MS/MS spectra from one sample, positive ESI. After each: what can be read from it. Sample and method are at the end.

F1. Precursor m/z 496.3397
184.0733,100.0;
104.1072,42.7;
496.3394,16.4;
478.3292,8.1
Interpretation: Fragments are those of a lysophosphatidylcholine. Mass fits LPC 16:0, C24H50NO7P, as [M+H]+. Branching and the place of the chain on the backbone are not determined. RT = 1533 s.
Peaks: 496.3394: C24H51NO7P+ (precursor) | 478.3292: C24H49NO6P+ | 184.0733: C5H15NO4P+ | 104.1072: C5H14NO+

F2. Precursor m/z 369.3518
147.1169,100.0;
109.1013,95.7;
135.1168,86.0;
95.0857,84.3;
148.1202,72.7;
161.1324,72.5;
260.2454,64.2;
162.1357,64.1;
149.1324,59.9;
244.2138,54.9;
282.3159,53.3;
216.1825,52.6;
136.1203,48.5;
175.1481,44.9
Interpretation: The ion is C27H45+. RT = 1539 s.
Possible structures (probability): Cholesterol, CC(C)CCCC(C)C1CCC2C3CC=C4CC(O)CCC4(C)C3CCC12C as [M+H-H2O]+: 0.10 | 9,10-seco-5,7,10(19)-cholestatriene, C=C1CCCCC1=CC=C1CCCC2(C)C1CCC2C(C)CCCC(C)C as [M+H]+: 0.05 | C=C(CCCC(C)C)C1CCC2C3CC=C4CCCCC4(C)C3CCC12C as [M+H]+: 0.03 | other: 0.82
Peaks: 175.1481: C13H19+ | 161.1324: C12H17+ | 149.1324: C11H17+ | 147.1169: C11H15+ | 135.1168: C10H15+ | 109.1013: C8H13+ | 95.0857: C7H11+

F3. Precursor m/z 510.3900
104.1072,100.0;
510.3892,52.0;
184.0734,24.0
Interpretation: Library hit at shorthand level: LPC O-18:0 | C26H56NO6P | [M+H]+. RT = 1547 s.
Peaks: 510.3892: C26H57NO6P+ (precursor) | 184.0734: C5H15NO4P+ | 104.1072: C5H14NO+

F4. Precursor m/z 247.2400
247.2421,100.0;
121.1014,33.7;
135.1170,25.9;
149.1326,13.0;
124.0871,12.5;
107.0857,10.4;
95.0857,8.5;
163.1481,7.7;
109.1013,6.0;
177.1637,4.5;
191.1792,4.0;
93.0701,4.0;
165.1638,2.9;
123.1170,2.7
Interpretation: The ion is C18H31+. RT = 1548 s.
Peaks: 247.2421: C18H31+ (precursor) | 191.1792: C14H23+ | 177.1637: C13H21+ | 165.1638: C12H21+ | 163.1481: C12H19+ | 149.1326: C11H17+ | 135.1170: C10H15+ | 123.1170: C9H15+ | 121.1014: C9H13+ | 109.1013: C8H13+ | 107.0857: C8H11+ | 95.0857: C7H11+ | 93.0701: C7H9+

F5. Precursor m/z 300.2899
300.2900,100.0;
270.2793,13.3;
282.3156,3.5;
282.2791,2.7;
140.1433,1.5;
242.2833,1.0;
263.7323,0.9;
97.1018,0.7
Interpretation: Likely formula C18H37NO2 ([M+H]+, ion C18H38NO2+). RT = 1574 s.
Peaks: 300.2900: C18H38NO2+ (precursor) | 282.2791: C18H36NO+ | 270.2793: C17H36NO+ | 242.2833: C16H36N+ | 140.1433: C9H18N+ | 97.1018: C7H13+

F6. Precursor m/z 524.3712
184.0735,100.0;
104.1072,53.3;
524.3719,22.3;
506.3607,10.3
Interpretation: Level 3: LPC 18:0 | C26H54NO7P | [M+H]+. The spectrum gives chain length, not branching or attachment site. RT = 1599 s.
Peaks: 524.3719: C26H55NO7P+ (precursor) | 506.3607: C26H53NO6P+ | 184.0735: C5H15NO4P+ | 104.1072: C5H14NO+

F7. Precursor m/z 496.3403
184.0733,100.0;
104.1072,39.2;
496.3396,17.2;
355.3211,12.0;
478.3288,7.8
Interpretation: The ion is C24H51NO7P+. Likely class: Glycerophospholipids. RT = 1599 s.
Peaks: 496.3396: C24H51NO7P+ (precursor) | 478.3288: C24H49NO6P+ | 355.3211: C22H43O3+ | 184.0733: C5H15NO4P+ | 104.1072: C5H14NO+

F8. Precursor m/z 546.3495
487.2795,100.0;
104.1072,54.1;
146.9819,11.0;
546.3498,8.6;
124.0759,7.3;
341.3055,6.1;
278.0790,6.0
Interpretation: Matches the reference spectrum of LPC 18:0: C26H54NO7P, ion [M+Na]+. The spectrum gives chain length, not branching or attachment site. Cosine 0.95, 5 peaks. RT = 1611 s.
Peaks: 546.3498: C26H54NNaO7P+ (precursor) | 487.2795: C23H45NaO7P+ | 341.3055: C21H41O3+ | 146.9819: C2H5NaO4P+ | 104.1072: C5H14NO+

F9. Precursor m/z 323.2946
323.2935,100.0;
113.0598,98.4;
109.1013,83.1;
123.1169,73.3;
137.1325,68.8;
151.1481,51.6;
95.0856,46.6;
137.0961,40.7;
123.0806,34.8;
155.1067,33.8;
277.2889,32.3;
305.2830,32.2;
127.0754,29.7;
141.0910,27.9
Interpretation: Likely formula C21H38O2 ([M+H]+, ion C21H39O2+). RT = 1635 s.
Peaks: 323.2935: C21H39O2+ (precursor) | 305.2830: C21H37O+ | 277.2889: C20H37+ | 155.1067: C9H15O2+ | 151.1481: C11H19+ | 141.0910: C8H13O2+ | 137.1325: C10H17+ | 137.0961: C9H13O+ | 127.0754: C7H11O2+ | 123.1169: C9H15+ | 123.0806: C8H11O+ | 113.0598: C6H9O2+ | 109.1013: C8H13+ | 95.0856: C7H11+

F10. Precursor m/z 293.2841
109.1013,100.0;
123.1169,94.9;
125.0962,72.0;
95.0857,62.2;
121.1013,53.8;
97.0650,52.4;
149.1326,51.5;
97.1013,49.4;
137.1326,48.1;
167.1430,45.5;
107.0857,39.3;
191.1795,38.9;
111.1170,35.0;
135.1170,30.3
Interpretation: The ion is C20H37O+. RT = 1641 s.
Peaks: 191.1795: C14H23+ | 167.1430: C11H19O+ | 149.1326: C11H17+ | 137.1326: C10H17+ | 135.1170: C10H15+ | 125.0962: C8H13O+ | 123.1169: C9H15+ | 121.1013: C9H13+ | 111.1170: C8H15+ | 109.1013: C8H13+ | 107.0857: C8H11+ | 97.1013: C7H13+ | 97.0650: C6H9O+ | 95.0857: C7H11+

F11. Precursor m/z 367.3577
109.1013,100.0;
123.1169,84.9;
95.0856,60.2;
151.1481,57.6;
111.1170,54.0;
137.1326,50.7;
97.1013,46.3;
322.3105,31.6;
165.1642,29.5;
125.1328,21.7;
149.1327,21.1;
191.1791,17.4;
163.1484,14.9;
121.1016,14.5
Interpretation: Likely formula C24H46O2 ([M+H]+, ion C24H47O2+). RT = 1643 s.
Peaks: 191.1791: C14H23+ | 165.1642: C12H21+ | 163.1484: C12H19+ | 151.1481: C11H19+ | 149.1327: C11H17+ | 137.1326: C10H17+ | 125.1328: C9H17+ | 123.1169: C9H15+ | 121.1016: C9H13+ | 111.1170: C8H15+ | 109.1013: C8H13+ | 97.1013: C7H13+ | 95.0856: C7H11+

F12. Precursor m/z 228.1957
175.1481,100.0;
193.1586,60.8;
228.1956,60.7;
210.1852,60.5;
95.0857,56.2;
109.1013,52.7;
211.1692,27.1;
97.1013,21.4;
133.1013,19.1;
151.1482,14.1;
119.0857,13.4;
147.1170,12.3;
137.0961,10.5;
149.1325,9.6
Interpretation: The ion is C13H26NO2+. Likely class: Fatty Acyls. RT = 1656 s.
Peaks: 228.1956: C13H26NO2+ (precursor) | 211.1692: C13H23O2+ | 210.1852: C13H24NO+ | 193.1586: C13H21O+ | 175.1481: C13H19+ | 151.1482: C11H19+ | 149.1325: C11H17+ | 147.1170: C11H15+ | 133.1013: C10H13+ | 119.0857: C9H11+ | 109.1013: C8H13+ | 97.1013: C7H13+ | 95.0857: C7H11+

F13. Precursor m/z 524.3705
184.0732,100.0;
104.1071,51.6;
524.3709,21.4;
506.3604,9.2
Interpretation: Fragments are those of a lysophosphatidylcholine. Mass fits LPC 18:0, C26H54NO7P, as [M+H]+. The spectrum gives chain length, not branching or attachment site. RT = 1662 s.
Peaks: 524.3709: C26H55NO7P+ (precursor) | 506.3604: C26H53NO6P+ | 184.0732: C5H15NO4P+ | 104.1071: C5H14NO+

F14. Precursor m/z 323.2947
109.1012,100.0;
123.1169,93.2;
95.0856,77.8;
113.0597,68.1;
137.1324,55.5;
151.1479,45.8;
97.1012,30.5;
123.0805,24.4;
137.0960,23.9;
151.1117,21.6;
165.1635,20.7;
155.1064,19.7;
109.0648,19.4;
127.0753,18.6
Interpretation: Likely formula C21H38O2 ([M+H]+, ion C21H39O2+). RT = 1700 s.
Possible structures for C21H38O2 [M+H]+ (probability): 3-Hexadecyl-5-methylfuran-2(5H)-one, CCCCCCCCCCCCCCCCC1=CC(C)OC1=O: 0.11 | other: 0.89
Peaks: 165.1635: C12H21+ | 155.1064: C9H15O2+ | 151.1479: C11H19+ | 151.1117: C10H15O+ | 137.1324: C10H17+ | 137.0960: C9H13O+ | 127.0753: C7H11O2+ | 123.1169: C9H15+ | 123.0805: C8H11O+ | 113.0597: C6H9O2+ | 109.1012: C8H13+ | 109.0648: C7H9O+ | 97.1012: C7H13+ | 95.0856: C7H11+

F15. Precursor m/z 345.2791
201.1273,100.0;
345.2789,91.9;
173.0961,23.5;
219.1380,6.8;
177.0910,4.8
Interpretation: The ion is C23H37O2+. RT = 1705 s.
Peaks: 345.2789: C23H37O2+ (precursor) | 219.1380: C14H19O2+ | 201.1273: C14H17O+ | 177.0910: C11H13O2+ | 173.0961: C12H13O+

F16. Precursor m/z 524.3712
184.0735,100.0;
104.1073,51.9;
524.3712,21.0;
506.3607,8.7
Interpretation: Fragments are those of a lysophosphatidylcholine. Mass fits LPC 18:0, C26H54NO7P, as [M+H]+. The spectrum gives chain length, not branching or attachment site. RT = 1729 s.
Peaks: 524.3712: C26H55NO7P+ (precursor) | 506.3607: C26H53NO6P+ | 184.0735: C5H15NO4P+ | 104.1073: C5H14NO+

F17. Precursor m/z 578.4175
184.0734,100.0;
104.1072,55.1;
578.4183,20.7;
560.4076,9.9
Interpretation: lysophosphatidylcholine; LPC 22:1; C30H60NO7P; [M+H]+. The chain is known only by its carbons and double bonds. RT = 1756 s.
Peaks: 578.4183: C30H61NO7P+ (precursor) | 560.4076: C30H59NO6P+ | 184.0734: C5H15NO4P+ | 104.1072: C5H14NO+

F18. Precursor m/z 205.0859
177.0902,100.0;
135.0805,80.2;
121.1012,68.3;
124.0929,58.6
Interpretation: The ion is C12H13O3+. RT = 1761 s.
Possible structures for C12H12O3 [M+H]+ (probability): Cc1c2c(c(C=O)c3c1OCC3)OCC2: 0.30 | 3,5,6-trimethylbenzene-1,2,4-tricarbaldehyde, Cc1c(C)c(C=O)c(C=O)c(C)c1C=O: 0.24 | Cc1c2c(c(C=O)c3c1CCO3)OCC2: 0.05 | other: 0.41
Peaks: 177.0902: C11H13O2+ | 135.0805: C9H11O+ | 121.1012: C9H13+

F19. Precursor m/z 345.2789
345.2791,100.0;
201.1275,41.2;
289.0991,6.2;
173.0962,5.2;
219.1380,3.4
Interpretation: The ion is C23H37O2+. RT = 1766 s.
Peaks: 345.2791: C23H37O2+ (precursor) | 219.1380: C14H19O2+ | 201.1275: C14H17O+ | 173.0962: C12H13O+

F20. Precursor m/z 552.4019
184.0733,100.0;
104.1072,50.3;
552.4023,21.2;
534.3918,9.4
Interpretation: [M+H]+ of LPC 20:0, C28H58NO7P (rule-based lipid annotation). The spectrum gives chain length, not branching or attachment site. RT = 1786 s.
Peaks: 552.4023: C28H59NO7P+ (precursor) | 534.3918: C28H57NO6P+ | 184.0733: C5H15NO4P+ | 104.1072: C5H14NO+

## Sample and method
Species: Mus musculus; MERS coronavirus
Instrument: LTQ Orbitrap Velos
Preparation in this study: MPLEx chloroform/methanol extraction of lung homogenate; lipid (organic) phase analysed by LC-MS/MS on an LTQ Orbitrap Velos, positive mode, HSS T3 column.
Run details: dose: 5x10^4 pfu; time: day 2; strain: C57BL/6J-hDPP4; method: lipidomics LC-MS/MS positive mode, LTQ Orbitrap Velos, HSS T3; treatment: icMERS-CoV MA1 infection, 5x10^4 pfu; material: lung
Project: Mouse lung lipidome response to an icMERS coronavirus MM001
Repository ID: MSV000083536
